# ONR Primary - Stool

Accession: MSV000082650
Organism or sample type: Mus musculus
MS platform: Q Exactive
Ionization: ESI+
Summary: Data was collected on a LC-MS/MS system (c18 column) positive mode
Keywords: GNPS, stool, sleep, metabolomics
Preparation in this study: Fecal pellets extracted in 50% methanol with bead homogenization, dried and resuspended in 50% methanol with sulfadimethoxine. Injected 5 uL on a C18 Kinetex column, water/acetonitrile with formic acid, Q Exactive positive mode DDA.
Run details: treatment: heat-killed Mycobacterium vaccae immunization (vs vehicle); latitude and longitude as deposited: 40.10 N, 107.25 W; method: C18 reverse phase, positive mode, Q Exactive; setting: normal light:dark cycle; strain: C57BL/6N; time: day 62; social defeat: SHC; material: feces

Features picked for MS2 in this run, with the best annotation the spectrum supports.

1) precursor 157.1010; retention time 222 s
85.0485, 3 / 122.9583, 4 / 125.0021, 6 / 129.0701, 20 [C10H9+] / 141.0695, 5 [C11H9+] / 142.0777, 60 [C11H10+•] / 157.1015, 100 [precursor]
Annotation: The ion is C12H13+.

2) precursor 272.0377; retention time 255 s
78.0981, 5 / 182.0610, 10 [C12H8NO+] / 195.0668, 9 / 226.0317, 8 [C13H8NOS+] / 228.0486, 100 [C13H10NOS+] / 244.0428, 45 [C13H10NO2S+] / 272.0380, 70 [precursor]
Annotation: Ion formula probably C14H10NO3S+.
Structure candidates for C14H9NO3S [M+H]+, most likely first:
- 0.16 6-oxo-5H-benzo[b][1,4]benzothiazepine-3-carboxylic acid, O=C(O)c1ccc2c(c1)NC(=O)c1ccccc1S2
- 0.84 none of these

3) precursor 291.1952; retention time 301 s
69.0703, 4 [C5H9+] / 81.0702, 5 [C6H9+] / 82.0426, 3 / 85.9451, 3 / 93.0700, 4 [C7H9+] / 95.0854, 19 [C7H11+] / 105.0700, 5 [C8H9+] / 107.0855, 22 [C8H11+] / 109.1013, 5 [C8H13+] / 119.0859, 17 [C9H11+] / 121.1012, 15 [C9H13+] / 123.0804, 4 [C8H11O+] / 125.0959, 3 / 133.1009, 9 [C10H13+] / 135.1168, 4 [C10H15+] / 145.1013, 6 [C11H13+] / 147.1167, 4 [C11H15+] / 149.1323, 5 [C11H17+] / 157.1012, 10 [C12H13+] / 159.1172, 5 [C12H15+] / 161.1333, 17 [C12H17+] / 171.1174, 20 [C13H15+] / 173.1322, 3 [C13H17+] / 173.9142, 3 / 185.1328, 5 [C14H17+] / 187.1495, 4 / 213.1639, 3 [C16H21+] / 217.1956, 3 [C16H25+] / 227.1798, 71 [C17H23+] / 228.1844, 3 / 245.1904, 31 [C17H25O+] / 249.8985, 2 / 255.1750, 12 [C18H23O+] / 273.1849, 100 [C18H25O2+] / 274.1878, 3 / 291.1954, 72 [precursor]
Annotation: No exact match. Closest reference: parthenolide, C=C1C(=O)OC2C1CCC(C)=CCCC1(C)OC21 ([M+H]+ 249.1485), shifted by +42.0470 (+C3H6). Ion C18H27O3+, neutral C18H26O3. The link is tentative.

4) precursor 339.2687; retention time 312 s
95.0856, 10 [C7H11+] / 107.0857, 8 [C8H11+] / 119.0861, 7 [C9H11+] / 159.1168, 8 [C12H15+] / 199.1490, 7 [C15H19+] / 229.1580, 11 [C16H21O+] / 286.2289, 5 / 321.2571, 59 [C24H33+] / 322.2625, 7 / 339.2684, 100 [precursor]
Annotation: Ion formula probably C24H35O+.

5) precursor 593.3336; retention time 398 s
66.0611, 2 / 66.8852, 2 / 85.9558, 3 / 88.0312, 3 / 131.1658, 3 / 180.1022, 54 [C10H14NO2+] / 181.1055, 4 / 301.1544, 100 [C17H21N2O3+] / 302.1572, 13 / 353.3926, 3
Annotation: C33H45N4O6+; most likely C33H44N4O6 as [M+H]+. No structure assigned. Likely class: Tetrapyrroles and derivatives.
Structure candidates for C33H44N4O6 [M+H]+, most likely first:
- 0.45 Urobilinogen, CCC1=C(C)C(Cc2[nH]c(Cc3[nH]c(CC4NC(=O)C(C)=C4CC)c(C)c3CCC(=O)O)c(CCC(=O)O)c2C)NC1=O
- 0.55 none of these
